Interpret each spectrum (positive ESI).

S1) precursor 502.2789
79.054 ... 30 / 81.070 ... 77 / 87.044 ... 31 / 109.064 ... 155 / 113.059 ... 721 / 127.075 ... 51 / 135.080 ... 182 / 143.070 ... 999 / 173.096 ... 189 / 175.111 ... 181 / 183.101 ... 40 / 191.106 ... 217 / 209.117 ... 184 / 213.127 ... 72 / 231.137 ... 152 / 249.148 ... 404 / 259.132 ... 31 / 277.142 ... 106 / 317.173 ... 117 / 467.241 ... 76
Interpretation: C28H40NO7+; most likely C28H36O7 as [M+NH4]+. No structure assigned. Likely class: Benzene and substituted derivatives. tR 4.6 min.
Peak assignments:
467.241 C28H35O6+ (loss of H2O + NH3)
317.173 C19H25O4+
277.142 C16H21O4+
249.148 C15H21O3+
231.137 C15H19O2+
213.127 C15H17O+
209.117 C12H17O3+
191.106 C12H15O2+
183.101 C10H15O3+
175.111 C12H15O+
173.096 C12H13O+
143.070 C7H11O3+
135.080 C9H11O+
127.075 C7H11O2+
113.059 C6H9O2+
109.064 C7H9O+
81.070 C6H9+

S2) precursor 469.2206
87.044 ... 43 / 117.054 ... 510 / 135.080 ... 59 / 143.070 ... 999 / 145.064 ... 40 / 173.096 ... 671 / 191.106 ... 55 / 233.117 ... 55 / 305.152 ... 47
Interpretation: Best ion formula, uncertain: C27H33O7+. This ion alone may not settle the call. tR 4.6 min.
Peak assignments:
305.152 C21H21O2+
233.117 C14H17O3+
191.106 C12H15O2+
173.096 C12H13O+
145.064 C10H9O+
143.070 C7H11O3+
135.080 C9H11O+
117.054 C5H9O3+
87.044 C4H7O2+

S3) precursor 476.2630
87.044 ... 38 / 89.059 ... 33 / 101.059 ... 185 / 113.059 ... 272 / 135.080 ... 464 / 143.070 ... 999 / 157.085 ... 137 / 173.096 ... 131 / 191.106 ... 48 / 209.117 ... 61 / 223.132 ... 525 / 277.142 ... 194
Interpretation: C26H38NO7+; most likely C26H34O7 as [M+NH4]+. No structure assigned. tR 4.6 min.
Peak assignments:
277.142 C16H21O4+
223.132 C13H19O3+
209.117 C12H17O3+
191.106 C12H15O2+
173.096 C12H13O+
157.085 C8H13O3+
143.070 C7H11O3+
135.080 C9H11O+
113.059 C6H9O2+
101.059 C5H9O2+
Candidates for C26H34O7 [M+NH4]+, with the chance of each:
CC=CC(=O)OCC(O)COc1ccc(C(C)(C)c2ccc(OCC(O)COC)cc2)cc1 0.13
C=C(C)C(=O)OCC(O)COc1ccc(C(C)(C)c2ccc(OCC(O)COC)cc2)cc1 (in silico) 0.10
not listed 0.77

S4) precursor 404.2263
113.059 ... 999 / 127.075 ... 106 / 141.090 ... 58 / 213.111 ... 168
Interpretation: C19H34NO8+; most likely C19H30O8 as [M+NH4]+. No structure assigned. Likely class: Carboxylic acids and derivatives. tR 4.6 min.
Peak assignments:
213.111 C11H17O4+
141.090 C8H13O2+
127.075 C7H11O2+
113.059 C6H9O2+

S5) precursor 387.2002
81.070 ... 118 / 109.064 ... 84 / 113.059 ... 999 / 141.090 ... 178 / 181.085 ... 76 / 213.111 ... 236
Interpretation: Composition C19H31O8+; not identified further. Likely class: Carboxylic acids and derivatives. tR 4.5 min.
Peak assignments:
213.111 C11H17O4+
181.085 C10H13O3+
141.090 C8H13O2+
113.059 C6H9O2+
109.064 C7H9O+
81.070 C6H9+

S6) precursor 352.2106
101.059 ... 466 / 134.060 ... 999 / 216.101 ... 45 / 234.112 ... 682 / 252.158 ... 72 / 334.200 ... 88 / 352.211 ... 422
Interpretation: C19H30NO5+; most likely C19H29NO5 as [M+H]+. No structure assigned. Likely class: Benzene and substituted derivatives. tR 4.6 min.
Peak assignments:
352.211 C19H30NO5+ precursor
334.200 C19H28NO4+ (loss of H2O)
252.158 C14H22NO3+
234.112 C13H16NO3+
134.060 C8H8NO+
101.059 C5H9O2+

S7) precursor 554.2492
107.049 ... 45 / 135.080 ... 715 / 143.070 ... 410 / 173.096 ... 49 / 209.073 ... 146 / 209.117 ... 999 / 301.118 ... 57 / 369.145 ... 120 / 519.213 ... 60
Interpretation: C28H41ClNO8+; most likely C28H37ClO8 as [M+NH4]+. No structure assigned. Likely class: Benzene and substituted derivatives. tR 4.5 min.
Peak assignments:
519.213 C28H36ClO7+ (loss of H2O + NH3)
369.145 C19H26ClO5+
301.118 C15H22ClO4+
209.117 C12H17O3+
173.096 C12H13O+
143.070 C7H11O3+
135.080 C9H11O+
107.049 C7H7O+

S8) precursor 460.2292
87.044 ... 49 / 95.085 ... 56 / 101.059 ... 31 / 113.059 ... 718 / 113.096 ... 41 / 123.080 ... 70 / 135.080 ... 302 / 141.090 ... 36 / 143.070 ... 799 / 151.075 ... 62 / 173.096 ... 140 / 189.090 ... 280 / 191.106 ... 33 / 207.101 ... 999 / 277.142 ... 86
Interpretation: C25H34NO7+; most likely C25H30O7 as [M+NH4]+. No structure assigned. Likely class: Benzene and substituted derivatives. tR 4.6 min.
Peak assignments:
277.142 C16H21O4+
207.101 C12H15O3+
189.090 C12H13O2+
173.096 C12H13O+
151.075 C9H11O2+
143.070 C7H11O3+
135.080 C9H11O+
123.080 C8H11O+
113.096 C7H13O+
113.059 C6H9O2+
95.085 C7H11+
87.044 C4H7O2+

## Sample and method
Sample origin: Homo sapiens
Instrument: Q Exactive
Study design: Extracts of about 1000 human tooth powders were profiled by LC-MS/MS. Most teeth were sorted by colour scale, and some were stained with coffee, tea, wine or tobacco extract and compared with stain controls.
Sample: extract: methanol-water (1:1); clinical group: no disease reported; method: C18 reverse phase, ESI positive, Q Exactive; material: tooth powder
Study: phase2 1000 teeth
Keywords: Teeth, Stains
